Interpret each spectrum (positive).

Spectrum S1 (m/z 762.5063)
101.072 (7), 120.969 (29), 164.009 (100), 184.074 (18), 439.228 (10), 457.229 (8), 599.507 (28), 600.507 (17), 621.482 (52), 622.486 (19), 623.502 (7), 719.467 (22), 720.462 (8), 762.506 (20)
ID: Ion formula C41H74NNaO8P+; adduct and structure open. Class: Glycerophospholipids. Estimated probability 0.95. Retention 9.9 min.
Assigned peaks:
- 120.969: C2H2O4P+
- 164.009: C2H8NNaO4P+
- 439.228: C23H36O6P+
- 719.467: C39H69NaO8P+ (loss of C2H5N)
- 720.462: C38H68NNaO8P+ (loss of C3H6)
- 762.506: C41H74NNaO8P+ (precursor)

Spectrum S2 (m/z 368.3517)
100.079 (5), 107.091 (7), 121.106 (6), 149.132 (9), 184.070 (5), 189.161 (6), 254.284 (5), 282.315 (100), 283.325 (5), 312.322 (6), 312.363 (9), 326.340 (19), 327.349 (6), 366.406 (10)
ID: Ion formula C23H46NO2+; adduct and structure open. Estimated probability 0.96. Retention 9.0 min.
Assigned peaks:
- 149.132: C11H17+
- 254.284: C17H36N+
- 282.315: C19H40N+ (loss of C4H6O2)
- 312.363: C21H46N+ (loss of C2O2)

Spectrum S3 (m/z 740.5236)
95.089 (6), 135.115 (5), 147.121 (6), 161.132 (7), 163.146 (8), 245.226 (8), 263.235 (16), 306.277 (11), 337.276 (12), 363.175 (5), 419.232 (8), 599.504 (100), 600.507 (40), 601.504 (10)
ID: [M+H]+ of PE 36:4, C41H74NO8P (rule-based lipid annotation). Retention 9.8 min.
Assigned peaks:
- 245.226: C18H29+
- 337.276: C21H37O3+
- 599.504: C39H67O4+

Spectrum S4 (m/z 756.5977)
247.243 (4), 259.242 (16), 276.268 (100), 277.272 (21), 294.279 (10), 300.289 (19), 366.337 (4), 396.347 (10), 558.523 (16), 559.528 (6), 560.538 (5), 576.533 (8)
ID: Likely formula C43H81NO9 ([M+H]+, ion C43H82NO9+). Estimated probability 1.00. Retention 9.3 min.
Assigned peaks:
- 247.243: C18H31+
- 259.242: C19H31+
- 276.268: C19H34N+
- 294.279: C19H36NO+
- 366.337: C23H44NO2+
- 396.347: C24H46NO3+
- 560.538: C37H70NO2+
- 576.533: C37H70NO3+

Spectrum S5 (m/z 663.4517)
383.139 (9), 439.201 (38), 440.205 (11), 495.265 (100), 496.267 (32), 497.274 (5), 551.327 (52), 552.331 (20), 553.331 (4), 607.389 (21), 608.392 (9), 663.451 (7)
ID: [M+H]+, C42H63O4P, CC(C)(C)c1ccc(OP(=O)(Oc2ccc(C(C)(C)C)cc2C(C)(C)C)Oc2ccc(C(C)(C)C)cc2C(C)(C)C)c(C(C)(C)C)c1, Tris(2,4-di-tert-butylphenyl)phosphate [level 2]. Retention 10.2 min.
Assigned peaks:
- 495.265: C30H40O4P+
- 551.327: C34H48O4P+
- 607.389: C38H56O4P+ (loss of C4H8)
- 663.451: C42H64O4P+ (precursor)

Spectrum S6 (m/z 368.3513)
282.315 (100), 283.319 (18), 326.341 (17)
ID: Ion formula C23H46NO2+; adduct and structure open. Estimated probability 0.99. Retention 9.1 min.
Assigned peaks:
- 282.315: C19H40N+ (loss of C4H6O2)
- 326.341: C21H44NO+ (loss of C2H2O)

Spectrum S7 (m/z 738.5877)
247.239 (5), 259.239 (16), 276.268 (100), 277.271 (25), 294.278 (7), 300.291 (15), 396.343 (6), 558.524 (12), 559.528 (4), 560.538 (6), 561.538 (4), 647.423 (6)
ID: Ion formula C43H80NO8+; adduct and structure open. Class: Sphingolipids. Estimated probability 0.98. Retention 9.3 min.
Assigned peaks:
- 276.268: C19H34N+
- 294.278: C19H36NO+
- 300.291: C18H38NO2+
- 560.538: C37H70NO2+
- 561.538: C41H69+

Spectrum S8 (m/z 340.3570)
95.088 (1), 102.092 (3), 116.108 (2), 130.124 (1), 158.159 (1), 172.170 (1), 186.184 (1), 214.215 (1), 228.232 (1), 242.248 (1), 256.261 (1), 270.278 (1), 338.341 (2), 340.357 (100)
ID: Likely formula C22H45NO ([M+H]+, ion C22H46NO+). Estimated probability 0.99. Retention 8.9 min.
Structure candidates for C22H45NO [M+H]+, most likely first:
- N,N-dimethylicosanamide, CCCCCCCCCCCCCCCCCCCC(=O)N(C)C, p=23%
- none of these, p=77%
Assigned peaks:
- 102.092: C5H12NO+
- 116.108: C6H14NO+
- 172.170: C10H22NO+
- 228.232: C14H30NO+
- 242.248: C15H32NO+ (loss of C7H14)
- 270.278: C17H36NO+ (loss of C5H10)
- 340.357: C22H46NO+ (precursor)

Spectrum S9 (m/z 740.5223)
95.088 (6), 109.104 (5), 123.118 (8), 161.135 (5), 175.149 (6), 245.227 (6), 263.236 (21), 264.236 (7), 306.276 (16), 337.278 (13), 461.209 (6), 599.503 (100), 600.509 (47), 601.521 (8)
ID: Fragments are those of a phosphatidylethanolamine. Mass fits PE 36:4, C41H74NO8P, as [M+H]+. Only the total of carbons and double bonds is known. Retention 9.8 min.
Assigned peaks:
- 123.118: C9H15+
- 175.149: C13H19+
- 245.227: C18H29+
- 263.236: C18H31O+
- 337.278: C24H35N+•
- 599.503: C39H67O4+
- 601.521: C39H69O4+

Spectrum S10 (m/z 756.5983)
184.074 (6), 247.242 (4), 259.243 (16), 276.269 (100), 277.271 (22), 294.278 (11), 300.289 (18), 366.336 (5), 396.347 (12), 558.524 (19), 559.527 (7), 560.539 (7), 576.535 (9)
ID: Likely formula C43H81NO9 ([M+H]+, ion C43H82NO9+). Estimated probability 1.00. Retention 9.3 min.
Assigned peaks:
- 247.242: C18H31+
- 259.243: C19H31+
- 276.269: C19H34N+
- 294.278: C19H36NO+
- 300.289: C18H38NO2+
- 366.336: C23H44NO2+
- 396.347: C24H46NO3+
- 560.539: C37H70NO2+
- 576.535: C37H70NO3+

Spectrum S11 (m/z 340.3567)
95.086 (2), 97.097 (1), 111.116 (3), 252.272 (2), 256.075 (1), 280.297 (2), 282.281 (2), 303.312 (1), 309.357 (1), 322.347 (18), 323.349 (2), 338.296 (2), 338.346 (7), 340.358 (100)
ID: Ion formula C22H46NO+; adduct and structure open. Estimated probability 0.92. Retention 9.4 min.
Assigned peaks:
- 95.086: C7H11+
- 282.281: C18H36NO+ (loss of C4H10)
- 322.347: C22H44N+ (loss of H2O)
- 340.358: C22H46NO+ (precursor)

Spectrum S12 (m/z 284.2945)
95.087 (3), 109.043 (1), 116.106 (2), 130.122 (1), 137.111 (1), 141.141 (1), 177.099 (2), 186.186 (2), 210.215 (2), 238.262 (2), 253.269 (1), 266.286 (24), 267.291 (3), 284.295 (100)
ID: Likely formula C18H37NO ([M+H]+, ion C18H38NO+). Estimated probability 0.91. Retention 8.5 min.
Assigned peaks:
- 186.186: C11H24NO+ (loss of C7H14)
- 266.286: C18H36N+ (loss of H2O)
- 284.295: C18H38NO+ (precursor)

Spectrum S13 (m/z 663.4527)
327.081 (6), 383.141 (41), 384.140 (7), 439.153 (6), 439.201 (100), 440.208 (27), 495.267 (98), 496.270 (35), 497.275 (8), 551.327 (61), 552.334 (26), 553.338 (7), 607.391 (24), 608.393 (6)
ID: [M+H]+ of Tris(2,4-di-tert-butylphenyl)phosphate (C42H63O4P); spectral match. CC(C)(C)c1ccc(OP(=O)(Oc2ccc(C(C)(C)C)cc2C(C)(C)C)Oc2ccc(C(C)(C)C)cc2C(C)(C)C)c(C(C)(C)C)c1. Retention 9.9 min.
Assigned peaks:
- 383.141: C22H24O4P+
- 495.267: C30H40O4P+
- 551.327: C34H48O4P+
- 607.391: C38H56O4P+ (loss of C4H8)

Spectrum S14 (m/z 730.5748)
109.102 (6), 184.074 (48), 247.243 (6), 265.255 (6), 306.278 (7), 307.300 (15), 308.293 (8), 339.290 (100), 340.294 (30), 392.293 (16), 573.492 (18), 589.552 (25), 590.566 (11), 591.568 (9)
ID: Ion formula C41H81NO7P+; adduct and structure open. Estimated probability 0.99. Retention 8.2 min.
Assigned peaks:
- 109.102: C8H13+
- 184.074: C5H15NO4P+
- 247.243: C18H31+
- 265.255: C18H33O+
- 307.300: C21H39O+
- 339.290: C21H39O3+
- 392.293: C20H43NO4P+
- 590.566: C35H77NO3P+

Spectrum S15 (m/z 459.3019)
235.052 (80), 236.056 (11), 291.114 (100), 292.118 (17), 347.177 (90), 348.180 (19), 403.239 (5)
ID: Likely formula C28H43O3P ([M+H]+, ion C28H44O3P+). Estimated probability 0.91. Retention 8.5 min.
Structure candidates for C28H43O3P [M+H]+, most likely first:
- bis(2,4-ditert-butylphenyl) hydrogen phosphite, CC(C)(C)c1ccc(OP(O)Oc2ccc(C(C)(C)C)cc2C(C)(C)C)c(C(C)(C)C)c1, p=49%
- bis(3,5-ditert-butylphenyl) hydrogen phosphite, CC(C)(C)c1cc(OP(O)Oc2cc(C(C)(C)C)cc(C(C)(C)C)c2)cc(C(C)(C)C)c1, p=3%
- bis(3,4-ditert-butylphenyl) hydrogen phosphite, CC(C)(C)c1ccc(OP(O)Oc2ccc(C(C)(C)C)c(C(C)(C)C)c2)cc1C(C)(C)C, p=3%
- none of these, p=45%
Assigned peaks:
- 235.052: C12H12O3P+
- 291.114: C16H20O3P+
- 347.177: C20H28O3P+
- 403.239: C24H36O3P+ (loss of C4H8)

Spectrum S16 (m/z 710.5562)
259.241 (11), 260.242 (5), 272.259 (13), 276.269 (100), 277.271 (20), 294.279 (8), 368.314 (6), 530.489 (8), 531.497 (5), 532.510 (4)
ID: Ion formula C41H76NO8+; adduct and structure open. Class: Sphingolipids. Estimated probability 0.99. Retention 8.8 min.
Assigned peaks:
- 272.259: C16H34NO2+
- 276.269: C19H34N+
- 294.279: C19H36NO+
- 532.510: C35H66NO2+

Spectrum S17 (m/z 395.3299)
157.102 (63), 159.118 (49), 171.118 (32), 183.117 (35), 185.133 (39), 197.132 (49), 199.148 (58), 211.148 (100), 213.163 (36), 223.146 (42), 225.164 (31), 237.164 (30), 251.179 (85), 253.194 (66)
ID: Ion formula C28H43O+; adduct and structure open. Class: Steroids and steroid derivatives. Estimated probability 1.00. Retention 8.0 min.
Assigned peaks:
- 157.102: C12H13+
- 159.118: C12H15+
- 171.118: C13H15+
- 183.117: C14H15+
- 185.133: C14H17+
- 197.132: C15H17+
- 199.148: C15H19+
- 211.148: C16H19+
- 213.163: C16H21+
- 225.164: C17H21+
- 237.164: C18H21+
- 251.179: C19H23+
- 253.194: C19H25+

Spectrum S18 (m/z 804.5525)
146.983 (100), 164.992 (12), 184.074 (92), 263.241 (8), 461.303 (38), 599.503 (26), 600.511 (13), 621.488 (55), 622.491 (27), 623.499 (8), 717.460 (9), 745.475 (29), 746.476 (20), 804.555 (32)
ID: Ion formula C44H80NNaO8P+; adduct and structure open. Estimated probability 0.98. Retention 8.2 min.
Assigned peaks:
- 146.983: C2H5NaO4P+
- 164.992: C2H7NaO5P+
- 746.476: C40H70NNaO8P+ (loss of C4H10)
- 804.555: C44H80NNaO8P+ (precursor)

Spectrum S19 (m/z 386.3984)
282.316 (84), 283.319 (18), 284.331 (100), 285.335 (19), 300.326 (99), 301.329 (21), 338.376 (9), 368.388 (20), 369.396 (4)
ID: Likely formula C24H51NO2 ([M+H]+, ion C24H52NO2+). Estimated probability 0.72. Retention 9.3 min.
Assigned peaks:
- 282.316: C19H40N+
- 284.331: C19H42N+
- 300.326: C19H42NO+ (loss of C5H10O)
- 368.388: C24H50NO+ (loss of H2O)

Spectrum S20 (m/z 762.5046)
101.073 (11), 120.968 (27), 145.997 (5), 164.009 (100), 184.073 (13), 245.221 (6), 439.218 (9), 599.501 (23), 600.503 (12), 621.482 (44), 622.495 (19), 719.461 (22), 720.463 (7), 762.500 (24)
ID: Ion formula C41H74NNaO8P+; adduct and structure open. Class: Glycerophospholipids. Estimated probability 0.95. Retention 9.9 min.
Assigned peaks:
- 145.997: C2H6NNaO3P+
- 164.009: C2H8NNaO4P+
- 600.503: C38H66NO4+
- 719.461: C39H69NaO8P+ (loss of C2H5N)
- 762.500: C41H74NNaO8P+ (precursor)

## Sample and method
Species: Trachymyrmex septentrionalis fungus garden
Acquired on: maXis
Method: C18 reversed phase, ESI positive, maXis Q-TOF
Extract: dichloromethane:methanol 2:1
Material: fungus garden
Study: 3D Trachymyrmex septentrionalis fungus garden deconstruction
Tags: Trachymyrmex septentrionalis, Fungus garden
